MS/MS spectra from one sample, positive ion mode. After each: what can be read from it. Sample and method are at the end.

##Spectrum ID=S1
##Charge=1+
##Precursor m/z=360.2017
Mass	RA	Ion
173.096	16	C12H13O+ loss of C5H17NO6
187.112	13	C13H15O+ loss of C4H15NO6
197.096	13	C14H13O+ loss of C3H17NO6
201.091	24
215.107	41	C14H15O2+ loss of C3H15NO5
225.091	12
233.117	23	C14H17O3+ loss of C3H13NO4
243.102	53	C15H15O3+ loss of C2H15NO4
247.133	28	C15H19O3+ loss of C2H11NO4
261.112	37	C15H17O4+ loss of C2H13NO3
275.128	100	C16H19O4+ loss of CH11NO3
293.138	76	C16H21O5+ loss of CH9NO2
307.154	15	C17H23O5+ loss of 2 H2O + NH3
311.149	18	C16H23O6+ loss of CH7NO
Assignment: Ion C17H30NO7+, likely [M+NH4]+ of C17H26O7; structure open. RT 6.7 min.

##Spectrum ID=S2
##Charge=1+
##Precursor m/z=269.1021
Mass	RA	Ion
109.065	21	C7H9O+ loss of C6H8O5
135.080	5	C9H11O+ loss of C4H6O5
137.060	100	C8H9O2+ loss of C5H8O4
149.096	5	C10H13O+ loss of C3H4O5
163.075	5	C10H11O2+ loss of C3H6O4
177.091	9	C11H13O2+ loss of C2H4O4
191.107	7	C12H15O2+ loss of CH2O4
195.102	6	C11H15O3+ loss of C2H2O3
205.086	5	C12H13O3+ loss of CH2O2 + H2O
209.117	9
219.066	4	C12H11O4+ loss of CH6O2
237.112	11
251.091	5	C13H15O5+ loss of H2O
269.102	6	C13H17O6+ (precursor)
Assignment: The ion is C13H17O6+. RT 6.8 min.

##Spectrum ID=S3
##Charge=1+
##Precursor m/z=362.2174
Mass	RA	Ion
171.080	33	C12H11O+ loss of C5H21NO6
185.096	28	C13H13O+ loss of C4H19NO6
189.091	39	C12H13O2+ loss of C5H19NO5
203.107	69
213.091	11
217.123	19	C14H17O2+ loss of C3H15NO5
221.117	53
231.102	56	C14H15O3+ loss of C3H17NO4
235.133	16	C14H19O3+ loss of C3H13NO4
245.117	18	C15H17O3+ loss of C2H15NO4
253.144	26	C14H21O4+ loss of C3H11NO3
263.128	100	C15H19O4+ loss of C2H13NO3
277.144	28	C16H21O4+ loss of CH11NO3
295.154	31	C16H23O5+ loss of CH9NO2
Assignment: Ion C17H32NO7+, likely [M+NH4]+ of C17H28O7; structure open. RT 7.2 min.

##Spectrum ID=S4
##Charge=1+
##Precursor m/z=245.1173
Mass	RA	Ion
139.039	30	C7H7O3+ loss of C8H10
143.086	15	C11H11+ loss of C4H6O3
157.101	23	C12H13+ loss of C3H4O3
171.080	12	C12H11O+ loss of C3H6O2
171.117	19	C13H15+ loss of C2H2O3
173.096	15	C12H13O+ loss of C3H4O2
181.050	17
183.102	14
185.096	28	C13H13O+ loss of C2H4O2
199.112	41	C14H15O+ loss of CH2O2
203.106	14	C13H15O2+ loss of C2H2O
217.121	40	C14H17O2+ loss of CO
227.108	19	C15H15O2+ loss of H2O
245.118	100	C15H17O3+ (precursor)
Assignment: The ion is C15H17O3+. Likely class: Prenol lipids. RT 6.7 min.

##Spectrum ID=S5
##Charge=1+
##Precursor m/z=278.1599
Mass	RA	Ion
109.065	8	C7H9O+ loss of C5H15NO5
137.060	15	C8H9O2+ loss of C4H15NO4
139.039	5	C7H7O3+ loss of C5H17NO3
151.075	7	C9H11O2+ loss of C3H13NO4
153.091	39	C9H13O2+ loss of C3H11NO4
165.055	13	C9H9O3+ loss of C3H15NO3
169.086	13	C9H13O3+ loss of C3H11NO3
183.065	65	C9H11O4+ loss of C3H13NO2
185.117	17	C10H17O3+ loss of C2H7NO3
197.081	100	C10H13O4+ loss of C2H11NO2
204.101	6
211.097	9	C11H15O4+ loss of CH9NO2
215.092	10	C10H15O5+ loss of C2H9NO
247.118	31	C11H19O6+ loss of CH5N
Assignment: Ion C12H24NO6+, likely [M+NH4]+ of C12H20O6; structure open. RT 7.1 min.

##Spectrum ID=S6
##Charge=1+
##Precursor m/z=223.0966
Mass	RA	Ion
93.070	29	C7H9+ loss of C5H6O4
107.086	57	C8H11+ loss of C4H4O4
109.065	32	C7H9O+ loss of C5H6O3
117.070	27	C9H9+ loss of C3H6O4
121.065	40	C8H9O+ loss of C4H6O3
135.081	97	C9H11O+ loss of C3H4O3
149.096	70	C10H13O+ loss of C2H2O3
163.075	100	C10H11O2+ loss of C2H4O2
163.112	27
177.127	23
191.070	68	C11H11O3+ loss of CH4O
195.102	52	C11H15O3+ loss of CO
205.122	21
223.097	80	C12H15O4+ (precursor)
Assignment: The ion is C12H15O4+. RT 6.8 min.

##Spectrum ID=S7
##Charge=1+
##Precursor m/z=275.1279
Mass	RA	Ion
145.101	9	C11H13+ loss of C5H6O4
155.086	29	C12H11+ loss of C4H8O4
159.081	11	C11H11O+ loss of C5H8O3
169.101	23	C13H13+ loss of C3H6O4
173.096	30	C12H13O+ loss of C4H6O3
183.081	27	C13H11O+ loss of C3H8O3
187.112	19	C13H15O+ loss of C3H4O3
197.096	45	C14H13O+ loss of C2H6O3
201.091	39	C13H13O2+ loss of C3H6O2
215.107	58	C14H15O2+ loss of C2H4O2
225.091	25	C15H13O2+ loss of CH6O2
243.102	100	C15H15O3+ loss of CH4O
247.132	10	C15H19O3+ loss of CO
275.129	32	C16H19O4+ (precursor)
Assignment: The ion is C16H19O4+. RT 6.6 min.

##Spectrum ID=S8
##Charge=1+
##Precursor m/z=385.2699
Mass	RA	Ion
81.070	11	C6H9+
96.081	37	C6H10N+
98.097	88	C6H12N+
114.091	67	C6H12NO+
129.091	53	C7H13O2+
178.123	9	C11H16NO+
180.138	10	C11H18NO+
206.118	38	C12H16NO2+ loss of C8H21NO3
208.133	13	C12H18NO2+ loss of C8H19NO3
224.128	60	C12H18NO3+ loss of C8H19NO2
228.160	16	C12H22NO3+ loss of C8H15NO2
240.160	11	C13H22NO3+ loss of C7H15NO2
256.155	100	C13H22NO4+ loss of C7H15NO
385.265	20	C20H37N2O5+ (precursor)
Assignment: The ion is C20H37N2O5+. RT 6.7 min.

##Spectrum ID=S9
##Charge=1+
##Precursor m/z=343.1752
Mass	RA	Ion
114.091	22
173.096	41	C12H13O+ loss of C5H14O6
187.112	24	C13H15O+ loss of C4H12O6
197.096	25	C14H13O+ loss of C3H14O6
201.091	47
207.102	27	C12H15O3+ loss of C5H12O4
215.107	78	C14H15O2+ loss of C3H12O5
225.092	21	C15H13O2+ loss of C2H14O5
233.117	55	C14H17O3+ loss of C3H10O4
243.102	100	C15H15O3+ loss of C2H12O4
247.133	33	C15H19O3+ loss of C2H8O4
261.112	68	C15H17O4+ loss of C2H10O3
275.128	81	C16H19O4+ loss of CH8O3
293.138	58	C16H21O5+ loss of CH6O2
Assignment: Ion C17H27O7+, likely [M+H]+ of C17H26O7; structure open. RT 6.9 min.

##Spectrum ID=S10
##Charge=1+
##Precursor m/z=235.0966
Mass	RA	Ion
105.070	35	C8H9+ loss of C5H6O4
119.086	55	C9H11+ loss of C4H4O4
121.065	37	C8H9O+ loss of C5H6O3
133.101	38	C10H13+ loss of C3H2O4
147.081	80	C10H11O+ loss of C3H4O3
161.096	52	C11H13O+ loss of C2H2O3
175.075	100	C11H11O2+ loss of C2H4O2
175.112	62
189.091	97	C12H13O2+ loss of CH2O2
189.127	42
207.101	51	C12H15O3+ loss of CO
217.086	51	C13H13O3+ loss of H2O
217.122	41
235.097	90	C13H15O4+ (precursor)
Assignment: The ion is C13H15O4+. RT 6.9 min.

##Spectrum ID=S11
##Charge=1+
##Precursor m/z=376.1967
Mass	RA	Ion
175.075	16	C11H11O2+
189.091	29	C12H13O2+ loss of C5H17NO6
199.075	14	C13H11O2+ loss of C4H19NO6
217.086	76
231.102	19	C14H15O3+ loss of C3H15NO5
235.097	18
245.081	51	C14H13O4+ loss of C3H17NO4
249.112	51	C14H17O4+ loss of C3H13NO4
259.097	17	C15H15O4+ loss of C2H15NO4
263.092	12	C14H15O5+ loss of C3H15NO3
277.107	66	C15H17O5+ loss of C2H13NO3
295.118	32	C15H19O6+ loss of C2H11NO2
309.134	100	C16H21O6+ loss of CH9NO2
341.160	13	C17H25O7+ loss of H2O + NH3
Assignment: Ion C17H30NO8+, likely [M+NH4]+ of C17H26O8; structure open. RT 6.9 min.

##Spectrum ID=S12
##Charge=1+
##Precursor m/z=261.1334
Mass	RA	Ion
91.054	7	C7H7+ loss of C5H14O6
109.065	23	C7H9O+ loss of C5H12O5
137.060	32	C8H9O2+ loss of C4H12O4
139.039	8	C7H7O3+ loss of C5H14O3
151.075	13	C9H11O2+ loss of C3H10O4
153.091	40	C9H13O2+ loss of C3H8O4
165.055	24	C9H9O3+ loss of C3H12O3
169.086	20	C9H13O3+ loss of C3H8O3
179.070	6	C10H11O3+ loss of C2H10O3
183.065	100	C9H11O4+ loss of C3H10O2
185.117	8	C10H17O3+ loss of C2H4O3
197.081	89	C10H13O4+ loss of C2H8O2
211.097	9	C11H15O4+ loss of CH6O2
215.091	8	C10H15O5+ loss of C2H6O
Assignment: Ion C12H21O6+, likely [M+H]+ of C12H20O6; structure open. RT 7.0 min.

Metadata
Source given for the study: environmental samples
Mass spectrometer: Q Exactive
Study design: Dissolved organic matter was collected from the Eastern Tropical North Pacific oxygen minimum zone on cruises, plus Station M and GOSHIP samples. The design covers depth profiles, OMZ, oxycline and surface waters, and incubation experiments.
Material: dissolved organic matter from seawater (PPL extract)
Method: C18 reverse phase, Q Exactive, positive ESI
Extract: solid phase extraction (PPL), methanol
Dataset: Lab ETNP 2017 and 2018
